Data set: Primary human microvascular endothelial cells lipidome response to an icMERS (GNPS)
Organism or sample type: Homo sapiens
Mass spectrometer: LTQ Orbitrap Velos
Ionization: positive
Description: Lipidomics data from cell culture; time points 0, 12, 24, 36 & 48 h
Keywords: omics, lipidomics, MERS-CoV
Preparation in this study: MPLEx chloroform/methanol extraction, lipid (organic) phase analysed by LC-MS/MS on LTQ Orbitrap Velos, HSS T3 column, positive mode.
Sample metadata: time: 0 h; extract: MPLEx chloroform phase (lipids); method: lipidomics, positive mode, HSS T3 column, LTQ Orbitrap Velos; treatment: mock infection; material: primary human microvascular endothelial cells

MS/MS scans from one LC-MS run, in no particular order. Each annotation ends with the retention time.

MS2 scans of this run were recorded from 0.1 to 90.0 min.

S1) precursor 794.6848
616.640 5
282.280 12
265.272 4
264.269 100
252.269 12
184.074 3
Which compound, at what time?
Ion C48H92NO7+, likely [M+H-H2O]+ of C48H93NO8; structure open. Class: Sphingolipids. It comes off at 3870 s.
Assigned peaks: 616.640 C42H82NO+ (C6H10O6 lost); 282.280 C18H36NO+; 264.269 C18H34N+; 252.269 C17H34N+

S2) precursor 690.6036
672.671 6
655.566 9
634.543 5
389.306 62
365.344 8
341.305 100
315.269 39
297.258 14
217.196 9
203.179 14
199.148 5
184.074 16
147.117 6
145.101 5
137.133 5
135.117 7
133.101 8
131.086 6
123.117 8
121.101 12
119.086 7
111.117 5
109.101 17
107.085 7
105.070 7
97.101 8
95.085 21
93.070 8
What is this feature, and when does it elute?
diacylglycerol; DG 18:0_22:4; C43H76O5; [M+NH4]+. Double-bond positions are not determined. It comes off at 3848 s.
Assigned peaks: 655.566 C43H75O4+ (H2O + NH3 lost); 634.543 C39H72NO5+ (C4H8 lost); 389.306 C25H41O3+; 341.305 C21H41O3+; 315.269 C22H35O+; 297.258 C22H33+; 217.196 C16H25+; 203.179 C15H23+; 199.148 C15H19+; 147.117 C11H15+; 145.101 C11H13+; 137.133 C10H17+; 135.117 C10H15+; 133.101 C10H13+; 131.086 C10H11+; 123.117 C9H15+; 121.101 C9H13+; 119.086 C9H11+; 111.117 C8H15+; 109.101 C8H13+; 107.085 C8H11+; 105.070 C8H9+; 97.101 C7H13+; 95.085 C7H11+; 93.070 C7H9+

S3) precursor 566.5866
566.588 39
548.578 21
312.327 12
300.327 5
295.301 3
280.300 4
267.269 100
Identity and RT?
Ion C37H76NO2+, likely [M+H]+ of C37H75NO2; structure open. It comes off at 3805 s.
Assigned peaks: 566.588 C37H76NO2+ precursor; 548.578 C37H74NO+ (H2O lost); 312.327 C20H42NO+; 300.327 C19H42NO+; 267.269 C18H35O+

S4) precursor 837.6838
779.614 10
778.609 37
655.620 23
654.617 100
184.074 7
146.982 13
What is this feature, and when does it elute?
Ion C47H95N2NaO6P+, likely [M+Na]+ of C47H95N2O6P; structure open. Class: Sphingolipids. It comes off at 3830 s.
Assigned peaks: 778.609 C44H86NNaO6P+ (C3H9N lost); 146.982 C2H5NaO4P+

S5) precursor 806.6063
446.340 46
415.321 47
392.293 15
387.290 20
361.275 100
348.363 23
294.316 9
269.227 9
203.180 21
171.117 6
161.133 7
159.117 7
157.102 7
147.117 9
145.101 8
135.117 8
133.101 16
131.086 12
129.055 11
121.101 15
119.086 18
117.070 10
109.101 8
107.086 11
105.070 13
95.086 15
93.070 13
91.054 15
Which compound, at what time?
The ion is C47H85NO7P+. Class: Glycerophospholipids. It comes off at 3693 s.
Assigned peaks: 446.340 C24H49NO4P+; 415.321 C27H43O3+; 392.293 C20H43NO4P+; 387.290 C25H39O3+; 361.275 C23H37O3+; 348.363 C24H46N+; 294.316 C20H40N+; 269.227 C20H29+; 203.180 C15H23+; 171.117 C13H15+; 161.133 C12H17+; 159.117 C12H15+; 157.102 C12H13+; 147.117 C11H15+; 145.101 C11H13+; 135.117 C10H15+; 133.101 C10H13+; 131.086 C10H11+; 129.055 C6H9O3+; 121.101 C9H13+; 119.086 C9H11+; 117.070 C9H9+; 109.101 C8H13+; 107.086 C8H11+; 105.070 C8H9+; 95.086 C7H11+; 93.070 C7H9+; 91.054 C7H7+

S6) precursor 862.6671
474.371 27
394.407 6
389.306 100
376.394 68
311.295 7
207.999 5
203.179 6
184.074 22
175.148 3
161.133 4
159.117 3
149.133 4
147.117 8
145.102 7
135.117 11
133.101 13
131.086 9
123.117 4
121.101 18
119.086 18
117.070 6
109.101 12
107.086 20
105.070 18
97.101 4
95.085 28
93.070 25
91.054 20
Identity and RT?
The ion is C51H93NO7P+. It comes off at 3926 s.
Assigned peaks: 474.371 C26H53NO4P+; 389.306 C25H41O3+; 376.394 C26H50N+; 311.295 C20H39O2+; 203.179 C15H23+; 184.074 C5H15NO4P+; 161.133 C12H17+; 149.133 C11H17+; 147.117 C11H15+; 145.102 C11H13+; 135.117 C10H15+; 133.101 C10H13+; 131.086 C10H11+; 121.101 C9H13+; 119.086 C9H11+; 117.070 C9H9+; 109.101 C8H13+; 107.086 C8H11+; 105.070 C8H9+; 95.085 C7H11+; 93.070 C7H9+; 91.054 C7H7+

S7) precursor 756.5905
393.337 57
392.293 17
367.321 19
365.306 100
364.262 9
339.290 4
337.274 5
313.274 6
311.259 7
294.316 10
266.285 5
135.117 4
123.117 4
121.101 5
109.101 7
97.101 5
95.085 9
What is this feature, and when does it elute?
The ion is C43H83NO7P+. Class: Glycerophospholipids. It comes off at 3717 s.
Assigned peaks: 393.337 C25H45O3+; 392.293 C20H43NO4P+; 367.321 C23H43O3+; 365.306 C23H41O3+; 337.274 C21H37O3+; 313.274 C19H37O3+; 311.259 C19H35O3+; 294.316 C20H40N+; 266.285 C18H36N+; 135.117 C10H15+; 121.101 C9H13+; 109.101 C8H13+; 97.101 C7H13+; 95.085 C7H11+

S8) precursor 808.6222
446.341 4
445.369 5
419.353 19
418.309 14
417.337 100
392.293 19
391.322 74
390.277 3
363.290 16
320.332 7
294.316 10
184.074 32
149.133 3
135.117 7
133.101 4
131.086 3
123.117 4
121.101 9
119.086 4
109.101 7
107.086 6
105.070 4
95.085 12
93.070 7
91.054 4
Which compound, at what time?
The ion is C47H87NO7P+. Class: Glycerophospholipids. It comes off at 3771 s.
Assigned peaks: 445.369 C29H49O3+; 419.353 C27H47O3+; 417.337 C27H45O3+; 392.293 C20H43NO4P+; 391.322 C25H43O3+; 363.290 C23H39O3+; 320.332 C22H42N+; 294.316 C20H40N+; 184.074 C5H15NO4P+; 135.117 C10H15+; 133.101 C10H13+; 121.101 C9H13+; 119.086 C9H11+; 109.101 C8H13+; 107.086 C8H11+; 105.070 C8H9+; 95.085 C7H11+; 93.070 C7H9+

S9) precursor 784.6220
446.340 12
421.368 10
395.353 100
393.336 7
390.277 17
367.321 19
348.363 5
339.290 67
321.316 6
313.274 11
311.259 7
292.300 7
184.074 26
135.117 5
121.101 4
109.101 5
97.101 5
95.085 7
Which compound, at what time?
Lipid PE O-40:3 (C45H86NO7P, [M+H]+); chains and positions are not fixed. It comes off at 3810 s.
Assigned peaks: 446.340 C24H49NO4P+; 421.368 C27H49O3+; 395.353 C25H47O3+; 393.336 C25H45O3+; 390.277 C20H41NO4P+; 367.321 C23H43O3+; 348.363 C24H46N+; 339.290 C21H39O3+; 321.316 C22H41O+; 313.274 C19H37O3+; 311.259 C19H35O3+; 292.300 C20H38N+; 184.074 C5H15NO4P+; 135.117 C10H15+; 109.101 C8H13+; 97.101 C7H13+; 95.085 C7H11+

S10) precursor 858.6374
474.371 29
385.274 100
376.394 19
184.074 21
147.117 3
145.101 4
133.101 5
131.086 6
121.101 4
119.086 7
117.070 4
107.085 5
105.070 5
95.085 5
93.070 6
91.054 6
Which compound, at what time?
The ion is C51H89NO7P+. Class: Glycerophospholipids. It comes off at 3802 s.
Assigned peaks: 474.371 C26H53NO4P+; 385.274 C25H37O3+; 376.394 C26H50N+; 184.074 C5H15NO4P+; 145.101 C11H13+; 133.101 C10H13+; 131.086 C10H11+; 119.086 C9H11+; 117.070 C9H9+; 107.085 C8H11+; 105.070 C8H9+; 95.085 C7H11+; 93.070 C7H9+; 91.054 C7H7+

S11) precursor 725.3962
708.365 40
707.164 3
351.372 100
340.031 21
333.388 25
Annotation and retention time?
Ion C40H50FN8O4+; neutral C40H49FN8O4, RDBE 20; structure open. It comes off at 3775 s.
Assigned peaks: 708.365 C40H47FN7O4+ (NH3 lost)

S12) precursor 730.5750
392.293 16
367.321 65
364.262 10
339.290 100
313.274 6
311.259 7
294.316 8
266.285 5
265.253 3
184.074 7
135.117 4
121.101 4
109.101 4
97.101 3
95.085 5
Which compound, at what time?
The ion is C41H81NO7P+. It comes off at 3701 s.
Assigned peaks: 392.293 C20H43NO4P+; 367.321 C23H43O3+; 364.262 C18H39NO4P+; 339.290 C21H39O3+; 313.274 C19H37O3+; 311.259 C19H35O3+; 294.316 C20H40N+; 266.285 C18H36N+; 184.074 C5H15NO4P+; 121.101 C9H13+; 95.085 C7H11+

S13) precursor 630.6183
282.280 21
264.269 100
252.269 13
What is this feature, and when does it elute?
[M+H-H2O]+ of Cer 18:1;O2/24:1, C42H81NO3 (rule-based lipid annotation). Double-bond positions are not determined. It comes off at 3874 s.
Assigned peaks: 282.280 C18H36NO+; 264.269 C18H34N+; 252.269 C17H34N+

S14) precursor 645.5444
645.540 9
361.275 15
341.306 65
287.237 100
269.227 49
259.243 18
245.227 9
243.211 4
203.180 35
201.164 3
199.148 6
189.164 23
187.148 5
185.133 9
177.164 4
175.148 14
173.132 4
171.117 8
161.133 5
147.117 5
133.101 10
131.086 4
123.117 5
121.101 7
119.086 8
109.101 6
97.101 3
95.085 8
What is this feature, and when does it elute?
Ion C41H73O5+, likely [M+H]+ of C41H72O5; structure open. Class: Glycerolipids. It comes off at 3747 s.
Assigned peaks: 645.540 C41H73O5+ precursor; 361.275 C23H37O3+; 341.306 C21H41O3+; 287.237 C20H31O+; 269.227 C20H29+; 259.243 C19H31+; 245.227 C18H29+; 243.211 C18H27+; 203.180 C15H23+; 199.148 C15H19+; 189.164 C14H21+; 187.148 C14H19+; 185.133 C14H17+; 175.148 C13H19+; 173.132 C13H17+; 171.117 C13H15+; 161.133 C12H17+; 147.117 C11H15+; 133.101 C10H13+; 131.086 C10H11+; 123.117 C9H15+; 121.101 C9H13+; 119.086 C9H11+; 109.101 C8H13+; 95.085 C7H11+

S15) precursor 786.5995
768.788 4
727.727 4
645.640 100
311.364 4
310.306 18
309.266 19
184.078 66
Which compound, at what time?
The ion is C44H85NO8P+. Class: Glycerophospholipids. It comes off at 3693 s.

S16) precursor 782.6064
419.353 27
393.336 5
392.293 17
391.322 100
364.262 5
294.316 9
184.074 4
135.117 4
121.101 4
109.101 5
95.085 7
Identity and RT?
The ion is C45H85NO7P+. Class: Glycerophospholipids. It comes off at 3744 s.
Assigned peaks: 419.353 C27H47O3+; 393.336 C25H45O3+; 392.293 C20H43NO4P+; 391.322 C25H43O3+; 364.262 C18H39NO4P+; 294.316 C20H40N+; 184.074 C5H15NO4P+; 121.101 C9H13+; 109.101 C8H13+; 95.085 C7H11+

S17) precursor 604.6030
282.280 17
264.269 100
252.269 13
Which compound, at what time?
Fragments are those of a ceramide. Mass fits Cer 18:1;O2/22:0, C40H79NO3, as [M+H-H2O]+. It comes off at 3881 s.
Assigned peaks: 282.280 C18H36NO+; 264.269 C18H34N+; 252.269 C17H34N+

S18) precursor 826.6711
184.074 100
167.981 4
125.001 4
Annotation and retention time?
ether phosphatidylcholine; PC O-40:3; C48H92NO7P; [M+H]+. Sum composition; the individual chains are not resolved. It comes off at 3764 s.
Assigned peaks: 184.074 C5H15NO4P+

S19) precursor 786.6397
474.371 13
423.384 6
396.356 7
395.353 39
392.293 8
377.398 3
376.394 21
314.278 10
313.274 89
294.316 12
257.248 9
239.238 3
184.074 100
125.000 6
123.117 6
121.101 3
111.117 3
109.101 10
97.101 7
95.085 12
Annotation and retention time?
The ion is C45H89NO7P+. It comes off at 3919 s.
Assigned peaks: 474.371 C26H53NO4P+; 423.384 C27H51O3+; 395.353 C25H47O3+; 392.293 C20H43NO4P+; 376.394 C26H50N+; 313.274 C19H37O3+; 294.316 C20H40N+; 257.248 C16H33O2+; 184.074 C5H15NO4P+; 125.000 C2H6O4P+; 123.117 C9H15+; 109.101 C8H13+; 97.101 C7H13+; 95.085 C7H11+

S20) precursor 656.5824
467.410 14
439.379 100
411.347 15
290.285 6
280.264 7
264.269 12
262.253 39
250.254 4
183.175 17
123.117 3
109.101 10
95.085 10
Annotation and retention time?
The ion is C39H78NO6+. It comes off at 3910 s.
Assigned peaks: 467.410 C29H55O4+ (C10H23NO2 lost); 439.379 C27H51O4+; 411.347 C25H47O4+; 290.285 C20H36N+; 280.264 C18H34NO+; 264.269 C18H34N+; 262.253 C18H32N+; 250.254 C17H32N+; 183.175 C12H23O+; 109.101 C8H13+; 95.085 C7H11+
